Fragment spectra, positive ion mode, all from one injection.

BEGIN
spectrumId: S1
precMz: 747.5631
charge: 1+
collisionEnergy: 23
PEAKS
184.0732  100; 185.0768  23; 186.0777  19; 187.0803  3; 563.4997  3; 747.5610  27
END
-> The ion is C40H80N2O8P+. This ion alone may not settle the call. Confidence 0.91. RT = 7.0 min.
Assigned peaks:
- 184.0732 C5H15NO4P+
- 747.5610 precursor

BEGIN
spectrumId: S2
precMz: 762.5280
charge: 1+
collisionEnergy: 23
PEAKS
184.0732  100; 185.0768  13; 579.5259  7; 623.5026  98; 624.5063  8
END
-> Lipid PS 34:1 (C40H76NO10P, [M+H]+); chains and positions are not fixed. Confidence 0.91. RT = 7.1 min.
Assigned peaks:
- 184.0732 C5H15NO4P+
- 623.5026 C37H70NO4P+•

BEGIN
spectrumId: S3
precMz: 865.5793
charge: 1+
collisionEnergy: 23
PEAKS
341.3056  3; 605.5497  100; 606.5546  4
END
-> Lipid PI 36:1 (C45H85O13P, [M+H]+); chains and positions are not fixed. This ion alone may not settle the call. Confidence 0.93. RT = 7.1 min.
Assigned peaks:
- 605.5497 C39H73O4+

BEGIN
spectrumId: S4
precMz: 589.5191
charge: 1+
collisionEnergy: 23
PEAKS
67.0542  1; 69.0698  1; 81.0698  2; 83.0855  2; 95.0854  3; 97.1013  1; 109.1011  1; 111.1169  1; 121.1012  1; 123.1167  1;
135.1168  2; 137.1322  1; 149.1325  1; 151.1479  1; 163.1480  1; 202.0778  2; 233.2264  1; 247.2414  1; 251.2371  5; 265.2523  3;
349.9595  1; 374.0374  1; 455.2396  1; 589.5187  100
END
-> The ion is C38H69O4+. Likely class: Glycerolipids. Confidence 0.99. RT = 6.5 min.
Assigned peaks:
- 67.0542 C5H7+
- 69.0698 C5H9+
- 81.0698 C6H9+
- 83.0855 C6H11+
- 95.0854 C7H11+
- 97.1013 C7H13+
- 109.1011 C8H13+
- 111.1169 C8H15+
- 121.1012 C9H13+
- 123.1167 C9H15+
- 135.1168 C10H15+
- 137.1322 C10H17+
- 149.1325 C11H17+
- 151.1479 C11H19+
- 163.1480 C12H19+
- 233.2264 C17H29+
- 247.2414 C18H31+
- 251.2371 C17H31O+
- 265.2523 C18H33O+
- 589.5187 precursor

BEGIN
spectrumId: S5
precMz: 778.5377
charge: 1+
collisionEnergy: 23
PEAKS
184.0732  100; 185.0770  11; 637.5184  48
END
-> The ion is C44H77NO8P+. Likely class: Glycerophospholipids. Confidence 0.98. RT = 7.4 min.
Assigned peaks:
- 184.0732 C5H15NO4P+
- 637.5184 C42H69O4+

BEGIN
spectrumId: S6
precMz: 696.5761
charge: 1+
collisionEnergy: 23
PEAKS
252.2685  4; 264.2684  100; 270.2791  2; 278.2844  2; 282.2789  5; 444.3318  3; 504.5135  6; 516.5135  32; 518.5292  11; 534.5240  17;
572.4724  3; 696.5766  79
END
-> The ion is C41H78NO7+. Likely class: Sphingolipids. Confidence 1.00. RT = 7.1 min.
Assigned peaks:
- 252.2685 C17H34N+
- 264.2684 C18H34N+
- 282.2789 C18H36NO+
- 504.5135 C34H66NO+
- 516.5135 C35H66NO+
- 518.5292 C35H68NO+
- 534.5240 C35H68NO2+
- 696.5766 precursor

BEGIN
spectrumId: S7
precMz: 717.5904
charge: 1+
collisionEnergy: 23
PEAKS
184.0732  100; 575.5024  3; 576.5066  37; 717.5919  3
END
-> Likely formula C40H81N2O6P ([M+H]+, ion C40H82N2O6P+). Likely class: Sphingolipids. Confidence 1.00. RT = 7.2 min.
Assigned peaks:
- 184.0732 C5H15NO4P+
- 717.5919 precursor

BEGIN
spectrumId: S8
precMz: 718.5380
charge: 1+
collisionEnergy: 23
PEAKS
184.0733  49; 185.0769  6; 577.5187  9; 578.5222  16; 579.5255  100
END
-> The ion is C39H77NO8P+. Likely class: Glycerophospholipids. Confidence 0.98. RT = 7.5 min.
Assigned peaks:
- 184.0733 C5H15NO4P+
- 577.5187 C37H69O4+

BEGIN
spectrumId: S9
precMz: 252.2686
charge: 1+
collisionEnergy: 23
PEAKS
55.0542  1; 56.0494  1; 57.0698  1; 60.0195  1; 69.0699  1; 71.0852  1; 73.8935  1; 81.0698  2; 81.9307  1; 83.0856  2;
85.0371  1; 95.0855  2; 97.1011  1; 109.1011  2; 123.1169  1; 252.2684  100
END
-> The ion is C17H34N+. Confidence 1.00. RT = 6.9 min.
Assigned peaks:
- 55.0542 C4H7+
- 56.0494 C3H6N+
- 57.0698 C4H9+
- 69.0699 C5H9+
- 71.0852 C5H11+
- 81.0698 C6H9+
- 83.0856 C6H11+
- 95.0855 C7H11+
- 97.1011 C7H13+
- 109.1011 C8H13+
- 123.1169 C9H15+
- 252.2684 precursor

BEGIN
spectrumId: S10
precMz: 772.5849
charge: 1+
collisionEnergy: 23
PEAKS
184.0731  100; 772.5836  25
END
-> Likely formula C43H82NO8P ([M+H]+, ion C43H83NO8P+). Likely class: Glycerophospholipids. Confidence 0.97. RT = 7.3 min.
Assigned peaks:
- 184.0731 C5H15NO4P+
- 772.5836 precursor

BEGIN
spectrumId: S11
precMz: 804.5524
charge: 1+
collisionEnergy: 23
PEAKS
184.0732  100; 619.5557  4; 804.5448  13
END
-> Fragments are those of a phosphatidylcholine. Mass fits PC 38:7, C46H78NO8P, as [M+H]+. RT = 6.8 min.
Assigned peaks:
- 184.0732 C5H15NO4P+
- 804.5448 precursor

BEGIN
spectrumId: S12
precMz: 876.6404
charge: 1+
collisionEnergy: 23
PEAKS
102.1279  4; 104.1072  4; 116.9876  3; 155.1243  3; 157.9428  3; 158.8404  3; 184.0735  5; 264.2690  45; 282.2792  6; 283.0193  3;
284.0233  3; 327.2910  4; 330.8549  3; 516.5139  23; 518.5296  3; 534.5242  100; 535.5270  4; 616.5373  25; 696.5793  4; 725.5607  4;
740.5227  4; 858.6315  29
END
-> Likely formula C47H89NO13 ([M+H]+, ion C47H90NO13+). Likely class: Sphingolipids. Confidence 0.97. RT = 6.8 min.
Assigned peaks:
- 102.1279 C6H16N+
- 264.2690 C18H34N+
- 282.2792 C18H36NO+
- 516.5139 C35H66NO+
- 534.5242 C35H68NO2+
- 858.6315 C47H88NO12+ (loss of H2O)

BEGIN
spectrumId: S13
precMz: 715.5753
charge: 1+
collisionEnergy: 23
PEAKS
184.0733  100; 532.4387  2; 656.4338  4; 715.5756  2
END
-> Fragments are those of a sphingomyelin. Mass fits SM 35:2;O2, C40H79N2O6P, as [M+H]+. Only the total of carbons and double bonds is known. RT = 6.7 min.
Assigned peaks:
- 184.0733 C5H15NO4P+
- 715.5756 precursor

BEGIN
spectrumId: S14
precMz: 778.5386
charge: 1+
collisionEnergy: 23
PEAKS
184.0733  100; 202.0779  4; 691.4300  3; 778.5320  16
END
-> Fragments are those of a phosphatidylcholine. Mass fits PC 36:6, C44H76NO8P, as [M+H]+. RT = 6.6 min.
Assigned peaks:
- 184.0733 C5H15NO4P+
- 778.5320 precursor

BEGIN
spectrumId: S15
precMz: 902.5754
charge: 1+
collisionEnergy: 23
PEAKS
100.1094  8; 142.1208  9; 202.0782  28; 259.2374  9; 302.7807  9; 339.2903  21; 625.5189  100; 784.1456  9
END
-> The ion is C47H85NO13P+. Likely class: Glycerophospholipids. This ion alone may not settle the call. Confidence 0.96. RT = 6.4 min.
Assigned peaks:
- 625.5189 C41H69O4+

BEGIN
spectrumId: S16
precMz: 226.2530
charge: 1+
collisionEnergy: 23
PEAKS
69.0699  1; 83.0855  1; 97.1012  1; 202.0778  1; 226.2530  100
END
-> The ion is C15H32N+. Confidence 1.00. RT = 6.7 min.
Assigned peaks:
- 69.0699 C5H9+
- 83.0855 C6H11+
- 97.1012 C7H13+
- 226.2530 precursor

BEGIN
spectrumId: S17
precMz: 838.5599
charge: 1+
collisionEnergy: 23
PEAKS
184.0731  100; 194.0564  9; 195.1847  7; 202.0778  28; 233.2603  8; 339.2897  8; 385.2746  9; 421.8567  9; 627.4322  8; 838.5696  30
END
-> The ion is C46H81NO10P+. Likely class: Glycerophospholipids. Confidence 0.99. RT = 6.2 min.
Assigned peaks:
- 184.0731 C5H15NO4P+
- 339.2897 C21H39O3+
- 385.2746 C25H37O3+

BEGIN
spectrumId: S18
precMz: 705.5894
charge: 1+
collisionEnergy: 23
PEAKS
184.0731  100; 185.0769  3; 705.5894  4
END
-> Lipid SM 34:0;O2 (C39H81N2O6P, [M+H]+); chains and positions are not fixed. Confidence 0.96. RT = 6.9 min.
Assigned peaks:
- 184.0731 C5H15NO4P+
- 705.5894 precursor

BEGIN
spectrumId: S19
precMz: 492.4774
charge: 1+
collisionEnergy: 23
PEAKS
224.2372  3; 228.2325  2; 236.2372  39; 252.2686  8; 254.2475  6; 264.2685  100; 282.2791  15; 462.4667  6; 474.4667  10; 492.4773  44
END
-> The ion is C32H62NO2+. Likely class: Sphingolipids. Confidence 1.00. RT = 6.9 min.
Assigned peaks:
- 236.2372 C16H30N+
- 252.2686 C17H34N+
- 254.2475 C16H32NO+
- 264.2685 C18H34N+
- 282.2791 C18H36NO+
- 462.4667 C31H60NO+ (loss of CH2O)
- 474.4667 C32H60NO+ (loss of H2O)
- 492.4773 precursor

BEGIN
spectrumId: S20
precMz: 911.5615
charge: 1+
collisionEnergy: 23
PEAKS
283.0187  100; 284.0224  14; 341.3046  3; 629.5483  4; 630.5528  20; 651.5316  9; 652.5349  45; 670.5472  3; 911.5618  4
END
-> Likely formula C47H85O13P ([M+Na]+, ion C47H85NaO13P+). Likely class: Glycerophospholipids. Confidence 0.96. RT = 7.1 min.
Assigned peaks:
- 283.0187 C6H13NaO9P+
- 911.5618 precursor

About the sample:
Organism or sample type: Homo sapiens
Acquired on: Thermo Orbitrap Exploris 240
Strain: HFF-hTERT fibroblasts
Material: cultured fibroblast cells
Treatment: HCMV infection (TB40/E-GFP)
Time: 24 hours post infection
Study: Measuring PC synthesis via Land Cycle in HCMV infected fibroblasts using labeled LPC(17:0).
